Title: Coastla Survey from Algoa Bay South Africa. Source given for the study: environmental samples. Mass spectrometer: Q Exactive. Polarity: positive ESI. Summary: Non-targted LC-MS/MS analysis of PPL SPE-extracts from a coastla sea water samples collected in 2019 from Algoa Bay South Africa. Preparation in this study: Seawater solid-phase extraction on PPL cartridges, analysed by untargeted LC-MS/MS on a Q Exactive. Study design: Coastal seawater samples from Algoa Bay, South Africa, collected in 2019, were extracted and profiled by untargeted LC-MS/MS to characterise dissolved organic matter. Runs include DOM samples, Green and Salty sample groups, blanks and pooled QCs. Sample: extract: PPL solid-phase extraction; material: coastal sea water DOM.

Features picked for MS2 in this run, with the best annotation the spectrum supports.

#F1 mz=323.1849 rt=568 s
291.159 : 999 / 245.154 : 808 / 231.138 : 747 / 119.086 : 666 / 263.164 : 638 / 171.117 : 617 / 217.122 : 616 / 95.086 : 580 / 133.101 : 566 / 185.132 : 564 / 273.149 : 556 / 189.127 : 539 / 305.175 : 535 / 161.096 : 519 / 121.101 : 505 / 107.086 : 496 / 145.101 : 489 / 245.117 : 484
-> No annotation.

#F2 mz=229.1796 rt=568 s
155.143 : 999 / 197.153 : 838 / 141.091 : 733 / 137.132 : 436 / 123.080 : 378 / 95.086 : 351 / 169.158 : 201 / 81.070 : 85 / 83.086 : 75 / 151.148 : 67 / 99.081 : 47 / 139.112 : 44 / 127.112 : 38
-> C13H25O3+; most likely C13H24O3 as [M+H]+. No structure assigned.
Assigned peaks: 81.070 C6H9+; 83.086 C6H11+; 95.086 C7H11+; 99.081 C6H11O+; 137.132 C10H17+ loss of C3H8O3; 139.112 C9H15O+ loss of C4H10O2; 141.091 C8H13O2+ loss of C5H12O; 151.148 C11H19+ loss of C2H6O3; 155.143 C10H19O+ loss of C3H6O2; 169.158 C11H21O+ loss of C2H4O2; 197.153 C12H21O2+ loss of CH4O

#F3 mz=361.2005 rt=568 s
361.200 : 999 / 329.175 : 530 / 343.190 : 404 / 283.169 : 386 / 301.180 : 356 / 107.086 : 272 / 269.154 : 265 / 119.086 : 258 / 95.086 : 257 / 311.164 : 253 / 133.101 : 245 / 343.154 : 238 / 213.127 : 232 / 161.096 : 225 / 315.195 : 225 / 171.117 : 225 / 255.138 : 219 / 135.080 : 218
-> Ion formula C21H29O5+; adduct and structure open.
Assigned peaks: 95.086 C7H11+; 107.086 C8H11+; 119.086 C9H11+; 171.117 C13H15+; 213.127 C15H17O+; 255.138 C17H19O2+; 269.154 C18H21O2+ loss of C3H8O3; 283.169 C19H23O2+ loss of C2H6O3; 301.180 C19H25O3+ loss of C2H4O2; 311.164 C20H23O3+ loss of CH6O2; 315.195 C20H27O3+ loss of CH2O2; 329.175 C20H25O4+ loss of CH4O; 343.190 C21H27O4+ loss of H2O; 361.200 C21H29O5+ precursor

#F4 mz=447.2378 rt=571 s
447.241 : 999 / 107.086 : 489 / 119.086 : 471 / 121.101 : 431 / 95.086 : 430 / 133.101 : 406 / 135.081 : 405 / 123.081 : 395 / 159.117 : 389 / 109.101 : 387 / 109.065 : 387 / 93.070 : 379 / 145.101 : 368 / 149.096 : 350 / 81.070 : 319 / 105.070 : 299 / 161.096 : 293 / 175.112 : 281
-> No confident match or formula.

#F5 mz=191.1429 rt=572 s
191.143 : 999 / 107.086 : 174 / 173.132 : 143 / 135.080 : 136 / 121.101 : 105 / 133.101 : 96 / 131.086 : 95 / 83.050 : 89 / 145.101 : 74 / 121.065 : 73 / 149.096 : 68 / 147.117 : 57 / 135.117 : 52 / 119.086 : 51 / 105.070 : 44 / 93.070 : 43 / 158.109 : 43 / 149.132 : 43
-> Ion formula C13H19O+; adduct and structure open.
Assigned peaks: 83.050 C5H7O+; 93.070 C7H9+ loss of C6H10O; 105.070 C8H9+ loss of C5H10O; 107.086 C8H11+ loss of C5H8O; 119.086 C9H11+ loss of C4H8O; 121.065 C8H9O+ loss of C5H10; 131.086 C10H11+ loss of C3H8O; 135.117 C10H15+ loss of C3H4O; 147.117 C11H15+ loss of C2H4O; 149.132 C11H17+ loss of C2H2O; 158.109 C12H14+•; 173.132 C13H17+ loss of H2O; 191.143 C13H19O+ precursor

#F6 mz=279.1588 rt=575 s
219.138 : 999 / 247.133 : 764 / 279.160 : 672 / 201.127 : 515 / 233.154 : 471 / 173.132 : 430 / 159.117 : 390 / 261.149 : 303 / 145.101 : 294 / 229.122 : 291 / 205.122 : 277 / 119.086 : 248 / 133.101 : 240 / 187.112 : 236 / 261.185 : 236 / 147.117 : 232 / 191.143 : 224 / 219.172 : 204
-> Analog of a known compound (CC(C(=O)O)=C1CCC2(C)CCC(=O)C(C)C2C1=O); mass difference +14.0157, +CH2. Ion C16H23O4+, neutral C16H22O4. The formula is firmer than the structure.
Assigned peaks: 119.086 C9H11+; 147.117 C11H15+; 173.132 C13H17+; 191.143 C13H19O+ loss of C3H4O3; 201.127 C14H17O+ loss of C2H6O3; 205.122 C13H17O2+ loss of C3H6O2; 219.138 C14H19O2+ loss of C2H4O2; 229.122 C15H17O2+ loss of CH6O2; 233.154 C15H21O2+ loss of CH2O2; 247.133 C15H19O3+ loss of CH4O; 261.149 C16H21O3+ loss of H2O; 279.160 C16H23O4+ precursor

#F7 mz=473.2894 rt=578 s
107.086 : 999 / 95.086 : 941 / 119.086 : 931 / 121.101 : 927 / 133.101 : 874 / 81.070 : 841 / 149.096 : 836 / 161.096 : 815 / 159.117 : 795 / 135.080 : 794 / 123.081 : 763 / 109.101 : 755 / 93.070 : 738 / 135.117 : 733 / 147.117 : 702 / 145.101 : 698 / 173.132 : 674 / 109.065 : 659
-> Ion formula C28H41O6+; adduct and structure open. This ion alone may not settle the call.
Assigned peaks: 81.070 C6H9+; 93.070 C7H9+; 95.086 C7H11+; 107.086 C8H11+; 109.065 C7H9O+; 109.101 C8H13+; 119.086 C9H11+; 135.117 C10H15+; 147.117 C11H15+; 173.132 C13H17+

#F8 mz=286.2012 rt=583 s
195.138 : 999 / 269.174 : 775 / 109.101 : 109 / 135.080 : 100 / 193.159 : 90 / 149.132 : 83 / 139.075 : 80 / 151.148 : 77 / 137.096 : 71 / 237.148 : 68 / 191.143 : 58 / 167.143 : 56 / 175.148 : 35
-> Ion formula C15H28NO4+; adduct and structure open.
Assigned peaks: 109.101 C8H13+; 137.096 C9H13O+; 139.075 C8H11O2+; 149.132 C11H17+; 151.148 C11H19+; 167.143 C11H19O+; 191.143 C13H19O+ loss of C2H9NO3; 193.159 C13H21O+ loss of C2H7NO3; 195.138 C12H19O2+ loss of C3H9NO2; 237.148 C14H21O3+ loss of CH7NO; 269.174 C15H25O4+ loss of NH3

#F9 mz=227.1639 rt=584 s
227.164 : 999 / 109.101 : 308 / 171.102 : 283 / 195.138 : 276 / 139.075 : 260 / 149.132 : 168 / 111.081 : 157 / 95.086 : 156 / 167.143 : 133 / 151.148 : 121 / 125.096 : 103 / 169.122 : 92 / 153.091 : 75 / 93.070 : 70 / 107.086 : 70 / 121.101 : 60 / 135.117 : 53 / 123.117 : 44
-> C13H23O3+; most likely C13H22O3 as [M+H]+. No structure assigned.
Assigned peaks: 93.070 C7H9+; 95.086 C7H11+; 107.086 C8H11+; 109.101 C8H13+; 111.081 C7H11O+; 123.117 C9H15+; 125.096 C8H13O+; 135.117 C10H15+ loss of C3H8O3; 139.075 C8H11O2+ loss of C5H12O; 149.132 C11H17+ loss of C2H6O3; 151.148 C11H19+ loss of C2H4O3; 153.091 C9H13O2+ loss of C4H10O; 167.143 C11H19O+ loss of C2H4O2; 169.122 C10H17O2+ loss of C3H6O; 171.102 C9H15O3+ loss of C4H8; 195.138 C12H19O2+ loss of CH4O; 227.164 C13H23O3+ precursor

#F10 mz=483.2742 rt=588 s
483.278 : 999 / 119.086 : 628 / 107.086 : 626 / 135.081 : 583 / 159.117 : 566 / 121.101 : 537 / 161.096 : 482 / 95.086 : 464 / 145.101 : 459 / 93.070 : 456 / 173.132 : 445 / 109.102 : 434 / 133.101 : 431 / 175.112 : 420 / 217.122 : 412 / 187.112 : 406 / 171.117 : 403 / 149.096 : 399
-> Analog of 5-[5-(acetyloxymethyl)-1,2,4a-trimethyl-7-oxo-3,4,8,8a-tetrahydro-2H-naphthalen-1-yl]-3-methylpentanoic acid (CC(=O)OCC1=CC(=O)CC2C1(C)CCC(C)C2(C)CCC(C)CC(=O)O); mass difference +104.0262, +C7H4O. So [M+H]+ of C29H38O6. Treat the relationship as a lead only.
Assigned peaks: 93.070 C7H9+; 95.086 C7H11+; 107.086 C8H11+; 109.102 C8H13+; 119.086 C9H11+; 171.117 C13H15+; 173.132 C13H17+; 483.278 C29H39O6+ precursor

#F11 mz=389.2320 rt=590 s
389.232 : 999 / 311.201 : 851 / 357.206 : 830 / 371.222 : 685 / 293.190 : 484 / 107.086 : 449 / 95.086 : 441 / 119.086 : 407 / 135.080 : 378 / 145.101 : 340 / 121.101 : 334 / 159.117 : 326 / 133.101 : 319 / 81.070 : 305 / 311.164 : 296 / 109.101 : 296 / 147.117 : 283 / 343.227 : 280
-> Ion formula C23H33O5+; adduct and structure open.
Assigned peaks: 81.070 C6H9+; 95.086 C7H11+; 107.086 C8H11+; 109.101 C8H13+; 119.086 C9H11+; 147.117 C11H15+; 293.190 C21H25O+ loss of C2H8O4; 311.164 C20H23O3+ loss of C3H10O2; 311.201 C21H27O2+ loss of C2H6O3; 343.227 C22H31O3+ loss of CH2O2; 357.206 C22H29O4+ loss of CH4O; 371.222 C23H31O4+ loss of H2O; 389.232 C23H33O5+ precursor

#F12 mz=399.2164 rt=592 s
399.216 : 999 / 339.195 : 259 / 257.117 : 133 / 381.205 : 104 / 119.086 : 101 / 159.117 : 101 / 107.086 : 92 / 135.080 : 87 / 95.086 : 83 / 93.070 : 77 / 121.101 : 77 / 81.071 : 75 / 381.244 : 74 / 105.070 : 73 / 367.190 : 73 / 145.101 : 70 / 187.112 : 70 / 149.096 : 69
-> Ion formula C24H31O5+; adduct and structure open.
Assigned peaks: 81.071 C6H9+; 93.070 C7H9+; 95.086 C7H11+; 105.070 C8H9+; 107.086 C8H11+; 119.086 C9H11+; 257.117 C16H17O3+; 339.195 C22H27O3+ loss of C2H4O2; 399.216 C24H31O5+ precursor
Ranked candidates for C24H30O5 [M+H]+: COC(=O)C1CC2=CC(=O)CCC2(C)C2=CCC3(C)C(CCC34CCC(=O)O4)C21 (0.25); other (0.75)

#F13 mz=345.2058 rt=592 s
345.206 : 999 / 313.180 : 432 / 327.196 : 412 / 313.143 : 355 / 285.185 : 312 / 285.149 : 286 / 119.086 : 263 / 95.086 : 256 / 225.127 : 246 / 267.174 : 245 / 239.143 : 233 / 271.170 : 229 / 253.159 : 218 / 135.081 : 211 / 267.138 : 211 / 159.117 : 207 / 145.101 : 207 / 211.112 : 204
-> Ion formula C21H29O4+; adduct and structure open.
Assigned peaks: 95.086 C7H11+; 119.086 C9H11+; 211.112 C15H15O+; 225.127 C16H17O+; 239.143 C17H19O+; 253.159 C18H21O+ loss of C3H8O3; 267.138 C18H19O2+ loss of C3H10O2; 267.174 C19H23O+ loss of C2H6O3; 271.170 C18H23O2+ loss of C3H6O2; 285.149 C18H21O3+ loss of C3H8O; 285.185 C19H25O2+ loss of C2H4O2; 313.180 C20H25O3+ loss of CH4O; 327.196 C21H27O3+ loss of H2O; 345.206 C21H29O4+ precursor

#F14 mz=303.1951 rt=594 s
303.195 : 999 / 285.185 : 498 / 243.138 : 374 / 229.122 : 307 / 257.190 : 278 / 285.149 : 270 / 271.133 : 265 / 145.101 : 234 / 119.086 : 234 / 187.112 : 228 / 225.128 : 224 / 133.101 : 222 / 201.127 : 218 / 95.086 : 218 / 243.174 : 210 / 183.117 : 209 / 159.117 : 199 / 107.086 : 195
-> Ion formula C19H27O3+; adduct and structure open.
Assigned peaks: 95.086 C7H11+; 107.086 C8H11+; 119.086 C9H11+; 183.117 C14H15+; 201.127 C14H17O+; 225.128 C16H17O+ loss of C3H10O2; 229.122 C15H17O2+ loss of C4H10O; 243.138 C16H19O2+ loss of C3H8O; 243.174 C17H23O+ loss of C2H4O2; 257.190 C18H25O+ loss of CH2O2; 285.185 C19H25O2+ loss of H2O; 303.195 C19H27O3+ precursor

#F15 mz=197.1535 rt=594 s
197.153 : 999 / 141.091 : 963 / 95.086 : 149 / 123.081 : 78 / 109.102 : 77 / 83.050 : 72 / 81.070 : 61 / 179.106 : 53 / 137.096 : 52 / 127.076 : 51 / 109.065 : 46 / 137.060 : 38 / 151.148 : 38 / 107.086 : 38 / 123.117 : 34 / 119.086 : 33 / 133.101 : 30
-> Ion formula C12H21O2+; adduct and structure open.
Assigned peaks: 81.070 C6H9+; 83.050 C5H7O+; 95.086 C7H11+; 109.065 C7H9O+ loss of C5H12O; 109.102 C8H13+ loss of C4H8O2; 127.076 C7H11O2+ loss of C5H10; 137.096 C9H13O+ loss of C3H8O; 141.091 C8H13O2+ loss of C4H8; 197.153 C12H21O2+ precursor

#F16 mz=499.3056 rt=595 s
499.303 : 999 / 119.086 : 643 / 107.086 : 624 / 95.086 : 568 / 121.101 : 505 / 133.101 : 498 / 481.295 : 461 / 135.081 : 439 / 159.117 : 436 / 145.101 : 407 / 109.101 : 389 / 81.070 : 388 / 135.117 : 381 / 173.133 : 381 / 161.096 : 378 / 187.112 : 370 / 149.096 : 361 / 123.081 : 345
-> Ion formula C30H43O6+; adduct and structure open.
Assigned peaks: 81.070 C6H9+; 95.086 C7H11+; 107.086 C8H11+; 109.101 C8H13+; 119.086 C9H11+; 135.117 C10H15+; 173.133 C13H17+; 481.295 C30H41O5+ loss of H2O; 499.303 C30H43O6+ precursor

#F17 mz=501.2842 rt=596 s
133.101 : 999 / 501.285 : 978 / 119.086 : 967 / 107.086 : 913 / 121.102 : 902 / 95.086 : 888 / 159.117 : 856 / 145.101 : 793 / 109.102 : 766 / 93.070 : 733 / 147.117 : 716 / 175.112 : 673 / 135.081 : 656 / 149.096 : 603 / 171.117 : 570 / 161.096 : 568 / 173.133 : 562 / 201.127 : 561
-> Formula only (level 4): C29H40O7, [M+H]+.
Assigned peaks: 93.070 C7H9+; 95.086 C7H11+; 107.086 C8H11+; 109.102 C8H13+; 119.086 C9H11+; 147.117 C11H15+; 171.117 C13H15+; 173.133 C13H17+; 201.127 C14H17O+; 501.285 C29H41O7+ precursor

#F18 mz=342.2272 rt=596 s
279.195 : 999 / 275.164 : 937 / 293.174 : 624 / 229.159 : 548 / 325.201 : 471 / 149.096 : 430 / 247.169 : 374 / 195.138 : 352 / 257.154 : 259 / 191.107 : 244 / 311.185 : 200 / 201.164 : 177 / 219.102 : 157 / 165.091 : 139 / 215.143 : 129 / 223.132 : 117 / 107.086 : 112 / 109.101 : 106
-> Ion formula C18H32NO5+; adduct and structure open.
Assigned peaks: 107.086 C8H11+; 109.101 C8H13+; 165.091 C10H13O2+; 195.138 C12H19O2+; 201.164 C15H21+; 215.143 C15H19O+; 229.159 C16H21O+; 247.169 C16H23O2+ loss of C2H9NO3; 257.154 C17H21O2+ loss of CH11NO3; 275.164 C17H23O3+ loss of CH9NO2; 279.195 C17H27O3+ loss of CH5NO2; 293.174 C17H25O4+ loss of CH7NO; 311.185 C17H27O5+ loss of CH5N; 325.201 C18H29O5+ loss of NH3

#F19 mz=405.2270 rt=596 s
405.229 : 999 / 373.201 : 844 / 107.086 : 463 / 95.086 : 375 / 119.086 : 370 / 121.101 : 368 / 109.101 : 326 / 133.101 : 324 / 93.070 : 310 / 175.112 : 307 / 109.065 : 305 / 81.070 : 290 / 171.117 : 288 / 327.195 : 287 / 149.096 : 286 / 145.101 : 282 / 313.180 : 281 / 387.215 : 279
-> Ion formula C23H33O6+; adduct and structure open.
Assigned peaks: 81.070 C6H9+; 93.070 C7H9+; 95.086 C7H11+; 107.086 C8H11+; 109.065 C7H9O+; 109.101 C8H13+; 119.086 C9H11+; 171.117 C13H15+; 313.180 C20H25O3+ loss of C3H8O3; 327.195 C21H27O3+ loss of C2H6O3; 373.201 C22H29O5+ loss of CH4O; 405.229 C23H33O6+ precursor

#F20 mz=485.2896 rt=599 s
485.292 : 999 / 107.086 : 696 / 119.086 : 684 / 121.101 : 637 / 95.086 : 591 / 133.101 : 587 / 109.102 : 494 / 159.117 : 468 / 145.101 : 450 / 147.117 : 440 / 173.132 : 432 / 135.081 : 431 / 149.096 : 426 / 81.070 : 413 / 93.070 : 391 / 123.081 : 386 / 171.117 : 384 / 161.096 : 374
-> Ion formula C29H41O6+; adduct and structure open.
Assigned peaks: 81.070 C6H9+; 93.070 C7H9+; 95.086 C7H11+; 107.086 C8H11+; 109.102 C8H13+; 119.086 C9H11+; 147.117 C11H15+; 171.117 C13H15+; 173.132 C13H17+; 485.292 C29H41O6+ precursor

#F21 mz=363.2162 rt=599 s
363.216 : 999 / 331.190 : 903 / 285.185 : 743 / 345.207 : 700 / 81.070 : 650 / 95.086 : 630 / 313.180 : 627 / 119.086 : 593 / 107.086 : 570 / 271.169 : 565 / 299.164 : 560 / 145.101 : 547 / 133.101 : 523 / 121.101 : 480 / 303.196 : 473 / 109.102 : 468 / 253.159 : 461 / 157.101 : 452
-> C21H31O5+; most likely C21H30O5 as [M+H]+. No structure assigned.
Assigned peaks: 81.070 C6H9+; 95.086 C7H11+; 107.086 C8H11+; 109.102 C8H13+; 119.086 C9H11+; 253.159 C18H21O+; 271.169 C18H23O2+ loss of C3H8O3; 285.185 C19H25O2+ loss of C2H6O3; 299.164 C19H23O3+ loss of C2H8O2; 303.196 C19H27O3+ loss of C2H4O2; 313.180 C20H25O3+ loss of CH6O2; 331.190 C20H27O4+ loss of CH4O; 345.207 C21H29O4+ loss of H2O; 363.216 C21H31O5+ precursor

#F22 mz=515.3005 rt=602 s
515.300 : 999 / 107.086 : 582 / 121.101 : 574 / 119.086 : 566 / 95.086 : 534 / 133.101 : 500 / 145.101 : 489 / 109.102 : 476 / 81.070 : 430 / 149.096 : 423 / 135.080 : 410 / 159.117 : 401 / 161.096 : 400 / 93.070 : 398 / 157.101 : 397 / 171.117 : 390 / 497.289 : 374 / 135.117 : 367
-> Ion formula C30H43O7+; adduct and structure open.
Assigned peaks: 81.070 C6H9+; 93.070 C7H9+; 95.086 C7H11+; 107.086 C8H11+; 109.102 C8H13+; 119.086 C9H11+; 135.117 C10H15+; 171.117 C13H15+; 515.300 C30H43O7+ precursor

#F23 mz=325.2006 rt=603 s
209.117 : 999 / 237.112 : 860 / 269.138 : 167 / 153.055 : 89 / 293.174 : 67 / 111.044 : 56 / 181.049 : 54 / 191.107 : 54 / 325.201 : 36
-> Tentative composition C18H29O5+.
Assigned peaks: 111.044 C6H7O2+; 153.055 C8H9O3+; 181.049 C9H9O4+; 191.107 C12H15O2+; 209.117 C12H17O3+; 237.112 C13H17O4+ loss of C5H12O; 269.138 C14H21O5+ loss of C4H8; 293.174 C17H25O4+ loss of CH4O; 325.201 C18H29O5+ precursor

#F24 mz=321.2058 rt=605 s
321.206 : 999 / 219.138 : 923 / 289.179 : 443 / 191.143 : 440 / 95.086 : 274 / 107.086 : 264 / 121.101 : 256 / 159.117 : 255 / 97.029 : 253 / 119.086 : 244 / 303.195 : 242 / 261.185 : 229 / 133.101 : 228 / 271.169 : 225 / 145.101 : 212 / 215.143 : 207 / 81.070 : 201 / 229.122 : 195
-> Ion formula C19H29O4+; adduct and structure open.
Assigned peaks: 81.070 C6H9+; 95.086 C7H11+; 97.029 C5H5O2+; 107.086 C8H11+; 119.086 C9H11+; 191.143 C13H19O+; 215.143 C15H19O+; 219.138 C14H19O2+; 261.185 C17H25O2+ loss of C2H4O2; 271.169 C18H23O2+ loss of CH6O2; 289.179 C18H25O3+ loss of CH4O; 303.195 C19H27O3+ loss of H2O; 321.206 C19H29O4+ precursor

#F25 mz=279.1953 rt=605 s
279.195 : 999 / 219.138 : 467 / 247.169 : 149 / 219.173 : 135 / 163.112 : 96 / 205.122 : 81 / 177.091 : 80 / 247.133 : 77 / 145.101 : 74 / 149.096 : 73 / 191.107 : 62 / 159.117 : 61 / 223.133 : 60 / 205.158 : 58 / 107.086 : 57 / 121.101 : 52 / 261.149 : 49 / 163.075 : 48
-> Ion formula C17H27O3+; adduct and structure open.
Assigned peaks: 107.086 C8H11+; 163.075 C10H11O2+; 163.112 C11H15O+; 177.091 C11H13O2+; 191.107 C12H15O2+ loss of C5H12O; 205.122 C13H17O2+ loss of C4H10O; 205.158 C14H21O+ loss of C3H6O2; 219.138 C14H19O2+ loss of C3H8O; 223.133 C13H19O3+ loss of C4H8; 247.169 C16H23O2+ loss of CH4O; 279.195 C17H27O3+ precursor

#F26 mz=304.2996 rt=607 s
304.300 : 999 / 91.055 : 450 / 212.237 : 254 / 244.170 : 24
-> [M]+ of C21H38N: Benzododecinium, CCCCCCCCCCCC[N+](C)(C)Cc1ccccc1, or an isomer much like it. Class: Benzene and substituted derivatives.
Assigned peaks: 91.055 C7H7+; 212.237 C14H30N+ loss of C7H8; 304.300 C21H38N+ precursor
Ranked candidates for C21H38N [M]+: Benzododecinium, CCCCCCCCCCCC[N+](C)(C)Cc1ccccc1 (0.97); other (0.03)

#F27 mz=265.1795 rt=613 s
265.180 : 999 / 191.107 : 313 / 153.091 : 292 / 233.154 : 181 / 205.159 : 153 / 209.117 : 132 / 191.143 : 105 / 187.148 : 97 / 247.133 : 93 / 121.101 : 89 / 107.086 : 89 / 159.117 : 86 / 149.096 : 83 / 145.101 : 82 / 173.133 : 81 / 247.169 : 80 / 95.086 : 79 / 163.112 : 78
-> C16H25O3+; most likely C16H24O3 as [M+H]+. No structure assigned.
Assigned peaks: 95.086 C7H11+; 107.086 C8H11+; 153.091 C9H13O2+; 163.112 C11H15O+; 173.133 C13H17+ loss of C3H8O3; 187.148 C14H19+ loss of C2H6O3; 191.107 C12H15O2+ loss of C4H10O; 191.143 C13H19O+ loss of C3H6O2; 205.159 C14H21O+ loss of C2H4O2; 209.117 C12H17O3+ loss of C4H8; 233.154 C15H21O2+ loss of CH4O; 247.169 C16H23O2+ loss of H2O; 265.180 C16H25O3+ precursor

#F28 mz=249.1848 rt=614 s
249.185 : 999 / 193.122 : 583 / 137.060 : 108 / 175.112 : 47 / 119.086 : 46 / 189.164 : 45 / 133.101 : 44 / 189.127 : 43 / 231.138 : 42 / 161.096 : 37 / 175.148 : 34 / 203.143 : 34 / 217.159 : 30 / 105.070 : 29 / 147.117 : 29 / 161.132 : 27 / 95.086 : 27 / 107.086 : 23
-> Ion formula C16H25O2+; adduct and structure open.
Assigned peaks: 95.086 C7H11+; 105.070 C8H9+; 119.086 C9H11+; 137.060 C8H9O2+; 147.117 C11H15+; 161.132 C12H17+ loss of C4H8O2; 175.148 C13H19+ loss of C3H6O2; 189.127 C13H17O+ loss of C3H8O; 189.164 C14H21+ loss of C2H4O2; 193.122 C12H17O2+ loss of C4H8; 203.143 C14H19O+ loss of C2H6O; 217.159 C15H21O+ loss of CH4O; 249.185 C16H25O2+ precursor

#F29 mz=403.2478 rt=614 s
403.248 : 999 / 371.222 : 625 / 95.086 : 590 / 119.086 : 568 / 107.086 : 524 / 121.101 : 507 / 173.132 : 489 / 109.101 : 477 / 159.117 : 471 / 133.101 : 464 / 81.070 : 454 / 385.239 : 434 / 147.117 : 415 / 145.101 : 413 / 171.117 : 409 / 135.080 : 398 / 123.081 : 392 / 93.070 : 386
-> C24H35O5+; most likely C24H34O5 as [M+H]+. No structure assigned.
Assigned peaks: 81.070 C6H9+; 93.070 C7H9+; 95.086 C7H11+; 107.086 C8H11+; 109.101 C8H13+; 119.086 C9H11+; 147.117 C11H15+; 171.117 C13H15+; 173.132 C13H17+; 371.222 C23H31O4+ loss of CH4O; 385.239 C24H33O4+ loss of H2O; 403.248 C24H35O5+ precursor
